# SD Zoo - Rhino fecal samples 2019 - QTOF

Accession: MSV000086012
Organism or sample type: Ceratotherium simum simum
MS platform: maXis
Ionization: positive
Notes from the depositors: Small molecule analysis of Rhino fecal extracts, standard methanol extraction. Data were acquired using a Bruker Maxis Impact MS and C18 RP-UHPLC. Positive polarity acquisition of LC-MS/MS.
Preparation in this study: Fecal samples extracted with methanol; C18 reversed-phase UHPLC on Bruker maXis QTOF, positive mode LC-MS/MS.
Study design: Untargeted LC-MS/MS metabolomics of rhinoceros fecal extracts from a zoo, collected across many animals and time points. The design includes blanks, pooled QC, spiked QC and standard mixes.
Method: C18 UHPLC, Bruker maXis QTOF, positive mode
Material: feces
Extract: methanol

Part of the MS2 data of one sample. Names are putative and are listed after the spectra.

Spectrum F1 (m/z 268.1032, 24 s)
81.0352; 4% | 110.0346; 10% C4H4N3O+ | 111.0318; 3% | 135.0298; 11% C5H3N4O+ | 136.0324; 5% | 136.0597; 16% C4H10NO4+ | 137.0448; 24% C5H5N4O+ | 150.0556; 22% C8H8NO2+ | 151.0585; 4% | 152.0575; 100% C5H6N5O+ | 153.0398; 26% C5H5N4O2+ | 167.0816; 4% C8H11N2O2+
Spectrum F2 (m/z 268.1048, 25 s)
110.0354; 8% C4H4N3O+ | 121.1007; 5% | 122.0586; 5% | 123.0797; 5% | 135.0288; 18% | 136.0157; 7% | 136.0620; 10% C5H6N5+ | 136.9311; 12% | 137.0461; 27% C5H5N4O+ | 150.0542; 17% C8H8NO2+ | 152.0572; 100% C5H6N5O+ | 153.0400; 38% C5H5N4O2+
Spectrum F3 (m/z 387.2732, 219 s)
178.1211; 21% C9H17NNaO+ | 179.1259; 2% | 196.1307; 3% | 205.1311; 100% C10H18N2NaO+ | 206.1335; 12% | 207.1375; 3%
Spectrum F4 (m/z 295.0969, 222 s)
107.0478; 12% | 131.0497; 4% C9H7O+ | 173.0595; 16% C11H9O2+ | 179.0844; 14% C14H11+ | 197.0959; 10% C14H13O+ | 207.0808; 20% C15H11O+ | 210.0674; 15% | 211.0740; 5% C14H11O2+ | 221.0960; 37% C16H13O+ | 222.0981; 7% | 225.0907; 49% C15H13O2+ | 226.0933; 7% | 231.0797; 7% C17H11O+ | 235.0761; 4% C16H11O2+ | 239.1056; 5% C16H15O2+ | 249.0916; 59% C17H13O2+ | 250.0936; 12% | 253.0837; 8% | 267.1023; 100% C17H15O3+ | 268.1028; 13% | 277.0857; 23% C18H13O3+ | 295.0968; 23% precursor
Spectrum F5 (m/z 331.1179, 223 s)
107.0491; 11% C7H7O+ | 145.0656; 5% C10H9O+ | 173.0590; 9% C11H9O2+ | 179.0834; 5% | 197.0948; 4% | 207.0799; 17% C15H11O+ | 210.0669; 8% | 211.0736; 6% | 221.0957; 29% C16H13O+ | 222.0970; 4% | 225.0916; 72% C15H13O2+ | 226.0947; 9% | 231.0822; 4% C17H11O+ | 239.1043; 9% | 249.0913; 48% C17H13O2+ | 250.0938; 9% | 253.0851; 15% C16H13O3+ | 267.1011; 100% C17H15O3+ | 268.1030; 18% | 271.0974; 11% C16H15O4+ | 277.0850; 14% C18H13O3+ | 295.0974; 30% C18H15O4+
Spectrum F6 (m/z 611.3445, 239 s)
155.1069; 3% | 277.0925; 6% C12H13N4O4+ | 282.1471; 3% | 289.1549; 4% | 301.1504; 10% C12H21N4O5+ | 302.1578; 4% | 329.1497; 3% | 333.0565; 3% | 343.1643; 12% | 344.1723; 29% C16H26NO7+ | 345.1784; 9% | 367.2159; 3% | 467.2475; 4% C22H35N4O7+ | 468.2508; 100% | 469.2536; 31% | 470.2557; 7% | 485.0989; 3% | 486.2587; 7% C26H36N3O6+ | 593.3320; 56% C33H45N4O6+ | 594.3367; 21% | 595.3419; 7% | 611.3485; 6% precursor
Spectrum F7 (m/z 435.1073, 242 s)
107.0491; 34% C7H7O+ | 153.0181; 5% C7H5O4+ | 297.0398; 4% | 299.0568; 3% | 311.0544; 28% C17H11O6+ | 312.0566; 6% | 323.0556; 56% C18H11O6+ | 324.0602; 9% | 347.0865; 3% | 356.0687; 4% | 371.0925; 6% C23H15O5+ | 384.0642; 9% | 385.0606; 3% | 389.0982; 3% | 399.0862; 46% C24H15O6+ | 400.0876; 17% | 401.0712; 5% | 402.0709; 17% | 417.0967; 100% C24H17O7+ | 418.0990; 22% | 419.1032; 6% | 435.1055; 18% precursor
Spectrum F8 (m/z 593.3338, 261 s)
285.1598; 8% C17H21N2O2+ | 287.1339; 6% C11H19N4O5+ | 299.1349; 5% C12H19N4O5+ | 299.1769; 48% C18H23N2O2+ | 300.1831; 100% | 301.1866; 23% | 345.1816; 14% C19H25N2O4+ | 346.1826; 7% C23H24NO2+ | 424.2580; 17% C25H34N3O3+ | 469.2577; 15% C28H37O6+ | 470.2659; 26% | 593.3339; 37% precursor
Spectrum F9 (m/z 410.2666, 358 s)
84.0817; 4% | 98.9825; 2% | 109.1028; 1% | 123.0411; 1% | 124.9977; 1% | 135.1179; 1% | 155.0107; 6% C3H8O5P+ | 195.1202; 1% | 209.0756; 1% | 238.2529; 100% C16H32N+ | 239.2562; 17% | 240.2649; 2% | 256.2642; 26% C16H34NO+ | 257.2639; 3% | 258.2725; 1% | 336.2304; 5% C16H35NO4P+ | 392.2553; 3% | 393.2538; 1% | 410.2666; 5% precursor
Spectrum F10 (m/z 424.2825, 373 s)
84.0804; 3% C5H10N+ | 95.0841; 1% | 98.9822; 2% | 142.0257; 1% C2H9NO4P+ | 155.0099; 6% C3H8O5P+ | 252.2691; 100% C17H34N+ | 253.2733; 16% | 254.2775; 3% | 270.2793; 26% C17H36NO+ | 271.2830; 4% | 350.2454; 5% C17H37NO4P+ | 406.2731; 4% C20H41NO5P+ | 424.2833; 8% precursor
Spectrum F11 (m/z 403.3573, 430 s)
81.0705; 21% C6H9+ | 95.0864; 38% C7H11+ | 107.0848; 20% C8H11+ | 109.1007; 24% C8H13+ | 121.1012; 33% C9H13+ | 133.1001; 27% C10H13+ | 135.1177; 35% C10H15+ | 145.0983; 21% | 147.1166; 40% C11H15+ | 149.1337; 30% C11H17+ | 159.1163; 27% C12H15+ | 161.1328; 29% C12H17+ | 163.1465; 20% | 175.1485; 21% C13H19+ | 177.1599; 22% | 201.1655; 20% C15H21+ | 215.1799; 45% C16H23+ | 243.2109; 24% C18H27+ | 257.2247; 20% C19H29+ | 275.2366; 19% C19H31O+ | 385.3462; 100% C27H45O+ | 386.3488; 33%
Spectrum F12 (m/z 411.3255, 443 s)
105.0703; 2% C8H9+ | 107.0871; 2% | 109.1009; 3% C8H13+ | 119.0860; 2% C9H11+ | 121.1021; 2% C9H13+ | 133.1024; 3% C10H13+ | 135.1172; 3% C10H15+ | 147.1186; 3% | 161.1345; 3% | 173.1319; 5% C13H17+ | 175.1118; 5% C12H15O+ | 177.1642; 3% C13H21+ | 189.1269; 5% C13H17O+ | 189.1625; 2% | 203.1427; 18% C14H19O+ | 204.1457; 3% | 215.1448; 2% C15H19O+ | 217.1589; 16% C15H21O+ | 255.1745; 3% C18H23O+ | 368.2686; 5% | 409.2180; 2% | 411.3259; 100% precursor
Spectrum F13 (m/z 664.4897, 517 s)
95.0848; 6% C7H11+ | 109.1020; 4% | 115.0861; 4% | 184.0743; 5% | 211.0959; 5% C11H15O4+ | 225.2237; 7% | 237.1098; 5% | 299.2525; 5% | 305.1412; 4% | 307.1476; 5% | 343.1781; 4% | 351.1769; 4% | 363.1805; 4% | 426.3291; 7% | 522.5192; 15% | 523.4736; 100% C33H63O4+ | 524.4756; 35% | 525.4764; 6% | 661.4382; 6% | 661.4788; 6% | 662.4355; 8% | 662.5027; 6%
Spectrum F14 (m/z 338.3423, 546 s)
69.0704; 38% C5H9+ | 81.0702; 31% C6H9+ | 83.0861; 91% C6H11+ | 93.0702; 44% C7H9+ | 95.0856; 58% C7H11+ | 97.0652; 44% C6H9O+ | 97.1018; 100% C7H13+ | 100.0762; 62% C5H10NO+ | 107.0855; 61% C8H11+ | 109.1013; 42% C8H13+ | 111.0806; 41% C7H11O+ | 111.1169; 36% C8H15+ | 114.0917; 49% C6H12NO+ | 121.1018; 67% C9H13+ | 125.0958; 38% C8H13O+ | 128.1069; 33% C7H14NO+ | 135.1173; 84% C10H15+ | 139.1120; 31% C9H15O+ | 149.1328; 64% C11H17+ | 163.1488; 39% C12H19+ | 303.3051; 42% C22H39+ | 338.3418; 53% precursor
Spectrum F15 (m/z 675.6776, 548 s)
83.0855; 5% C6H11+ | 95.0865; 4% C7H11+ | 97.1012; 6% C7H13+ | 109.1016; 5% C8H13+ | 111.1167; 5% C8H15+ | 114.0911; 5% C6H12NO+ | 121.1013; 4% C9H13+ | 125.0950; 4% | 125.1316; 5% C9H17+ | 128.1069; 6% C7H14NO+ | 135.1168; 7% C10H15+ | 149.1325; 6% C11H17+ | 163.1476; 5% C12H19+ | 167.1425; 4% C11H19O+ | 184.0737; 15% | 184.1690; 4% | 303.3056; 17% C22H39+ | 304.3089; 4% | 321.3143; 29% C22H41O+ | 322.3171; 9% | 338.3427; 100% C22H44NO+ | 339.3452; 25%
Spectrum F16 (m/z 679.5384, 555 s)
111.1161; 3% | 123.0416; 6% | 135.1175; 2% | 137.0577; 4% | 181.0835; 3% | 184.0736; 32% C5H15NO4P+ | 237.1082; 3% | 251.1236; 3% | 308.2953; 9% C20H38NO+ | 326.3060; 15% C20H40NO2+ | 327.3125; 5% | 338.3448; 5% C22H44NO+ | 339.3469; 5% | 520.5118; 6% C34H66NO2+ | 536.5054; 58% C34H66NO3+ | 537.5047; 28% | 538.5189; 100% C34H68NO3+ | 539.5235; 30% | 540.5200; 3% | 676.4817; 2% | 677.4394; 3% | 677.4759; 2%
Spectrum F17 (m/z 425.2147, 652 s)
121.0641; 16% C8H9O+ | 123.0418; 52% | 137.0566; 15% C6H10NaO2+ | 163.0721; 19% C8H12NaO2+ | 179.0671; 37% C8H12NaO3+ | 179.1028; 22% | 181.0836; 12% C8H14NaO3+ | 193.0830; 27% C9H14NaO3+ | 195.0988; 32% C9H16NaO3+ | 223.0938; 19% C10H16NaO4+ | 235.1318; 21% | 237.1104; 100% | 238.1155; 15% | 251.1265; 16% | 253.1021; 12% | 253.1435; 14% C14H21O4+ | 293.1348; 11% C14H22NaO5+ | 295.1508; 38% C14H24NaO5+ | 351.1778; 18% C17H28NaO6+ | 423.1982; 16% | 423.2342; 17% | 425.2162; 24% precursor
Spectrum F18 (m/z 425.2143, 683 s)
123.0424; 42% | 137.0575; 14% C6H10NaO2+ | 151.0741; 12% C7H12NaO2+ | 179.0678; 42% C8H12NaO3+ | 179.1028; 11% | 181.0828; 17% C8H14NaO3+ | 193.0831; 20% C9H14NaO3+ | 195.0984; 43% C9H16NaO3+ | 209.0765; 18% | 223.0954; 14% | 237.1097; 100% | 239.0902; 11% | 251.0895; 11% C11H16NaO5+ | 251.1243; 16% C12H20NaO4+ | 253.1424; 12% | 267.1212; 12% | 295.1527; 28% | 307.1511; 12% C15H24NaO5+ | 365.1946; 18% C18H30NaO6+ | 423.1974; 14% | 423.2353; 14% | 425.2160; 26% precursor
Spectrum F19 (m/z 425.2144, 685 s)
121.0612; 11% | 123.0427; 46% | 137.0580; 12% C6H10NaO2+ | 151.0716; 13% | 177.0895; 12% C9H14NaO2+ | 179.0686; 39% C8H12NaO3+ | 181.0855; 22% C10H13O3+ | 193.0846; 32% C9H14NaO3+ | 195.0996; 28% C9H16NaO3+ | 197.0783; 11% C8H14NaO4+ | 209.0788; 16% C9H14NaO4+ | 221.1155; 16% C11H18NaO3+ | 223.0938; 14% C10H16NaO4+ | 237.1099; 100% | 238.1116; 17% | 251.1257; 19% C12H20NaO4+ | 295.1531; 26% | 351.1817; 14% C19H27O6+ | 365.1948; 12% C18H30NaO6+ | 423.1962; 13% | 423.2353; 13% | 425.2157; 21% precursor

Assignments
F1 (268.1032): C10H14N5O4+; most likely C10H13N5O4 as [M+H]+. No structure assigned. Class: Purine nucleosides.
Candidates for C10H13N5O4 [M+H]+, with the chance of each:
  2'-Deoxyguanosine, N=c1nc(O)c2ncn(C3CC(O)C(CO)O3)c2[nH]1, p=30%
  Nc1nc(=O)c2ncn(C3OC(CO)CC3O)c2[nH]1, p=6%
  something else, p=64%
F2 (268.1048): C10H14N5O4+; most likely C10H13N5O4 as [M+H]+. No structure assigned. Class: Purine nucleosides. Confidence 0.99.
Candidates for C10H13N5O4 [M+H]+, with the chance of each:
  2'-Deoxyguanosine, N=c1nc(O)c2ncn(C3CC(O)C(CO)O3)c2[nH]1, p=30%
  Nc1nc(=O)c2ncn(C3OC(CO)CC3O)c2[nH]1, p=6%
  something else, p=64%
F3 (387.2732): Ion formula C20H36N4NaO2+; adduct and structure open.
F4 (295.0969): Ion formula C18H15O4+; adduct and structure open. Confidence 1.00.
F5 (331.1179): C18H19O6+; most likely C18H18O6 as [M+H]+. No structure assigned. Confidence 1.00.
F6 (611.3445): C33H47N4O7+; most likely C33H46N4O7 as [M+H]+. No structure assigned. Confidence 0.98.
Candidates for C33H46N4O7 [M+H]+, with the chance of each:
  CCC1C(C=C2NC(Cc3[nH]c(CC4NC(=O)C(C(C)O)=C4C)c(C)c3CCC(=O)O)=C(CCC(=O)O)C2C)NC(=O)C1C, p=6%
  CC=C1C(O)NC(Cc2[nH]c(C=c3[nH]c(=C(O)C4NC(=O)C(C)C4CC)c(C)c3CCC(=O)O)c(CCC(=O)O)c2C)C1C, p=6%
  something else, p=88%
F7 (435.1073): C24H19O8+; most likely C24H18O8 as [M+H]+. No structure assigned.
F8 (593.3338): C33H45N4O6+; most likely C33H44N4O6 as [M+H]+. No structure assigned. Class: Tetrapyrroles and derivatives. Confidence 0.97.
Candidates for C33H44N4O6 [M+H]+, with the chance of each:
  Urobilinogen, CCC1=C(C)C(Cc2[nH]c(Cc3[nH]c(CC4NC(=O)C(C)=C4CC)c(C)c3CCC(=O)O)c(CCC(=O)O)c2C)NC1=O, p=49%
  CCC=C(C)C(Cc1[nH]c(C=C2N=C(CC3NC(=O)C(C)=C3CC)C(C)=C2CCC(=O)O)c(CCC(=O)O)c1C)NC=O, p=4%
  something else, p=47%
F9 (410.2666): Lipid LPE O-14:1 (C19H40NO6P, [M+H]+); chains and positions are not fixed.
F10 (424.2825): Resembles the [M+H]+ spectrum of LPE O-16:1 (m/z 438.2979); the precursor differs by -CH2. Ion C20H43NO6P+, neutral C20H42NO6P. Suggests one CH2 fewer (demethylated form or lower homolog). The link is tentative.
F11 (403.3573): Ion formula C27H47O2+; adduct and structure open. Class: Steroids and steroid derivatives. Confidence 0.99.
F12 (411.3255): Ion formula C28H43O2+; adduct and structure open.
F13 (664.4897): Level 3: PE 30:0 | C35H70NO8P | [M+H]+.
F14 (338.3423): Ion formula C22H44NO+; adduct and structure open.
F15 (675.6776): Ion formula C44H87N2O2+; adduct and structure open.
F16 (679.5384): Ion formula C36H76N2O7P+; adduct and structure open. Class: Organic phosphoric acids and derivatives.
F17 (425.2147): C20H34NaO8+; most likely C20H34O8 as [M+Na]+. No structure assigned. Confidence 0.90.
F18 (425.2143): C20H34NaO8+; most likely C20H34O8 as [M+Na]+. No structure assigned. Confidence 0.90.
F19 (425.2144): C20H34NaO8+; most likely C20H34O8 as [M+Na]+. No structure assigned. Confidence 0.91.
